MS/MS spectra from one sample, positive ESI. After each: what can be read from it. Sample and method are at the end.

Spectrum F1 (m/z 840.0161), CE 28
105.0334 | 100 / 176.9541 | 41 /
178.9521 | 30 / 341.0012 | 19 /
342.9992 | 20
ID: Not annotated.

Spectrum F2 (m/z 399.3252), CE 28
69.0702 | 53 "C5H9+" / 81.0701 | 16 "C6H9+" /
95.0855 | 14 "C7H11+" / 109.1011 | 15 "C8H13+" /
121.1011 | 15 "C9H13+" / 137.0594 | 48 "C8H9O2+" /
255.2102 | 79 "C19H27+" / 285.2569 | 32 "C21H33+" /
381.3137 | 28 / 399.3242 | 100 "C27H43O2+ precursor"
ID: Ion formula C27H43O2+; adduct and structure open. Likely class: Prenol lipids. Confidence 1.00.

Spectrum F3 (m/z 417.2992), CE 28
81.0700 | 13 "C6H9+" / 149.0959 | 12 "C10H13O+" /
165.0908 | 100 "C10H13O2+" / 177.0909 | 16 "C11H13O2+" /
205.1217 | 18 "C13H17O2+" / 399.2881 | 31 "C26H39O3+ loss of H2O" /
417.2986 | 60 "C26H41O4+ precursor"
ID: Ion formula C26H41O4+; adduct and structure open. Confidence 1.00.
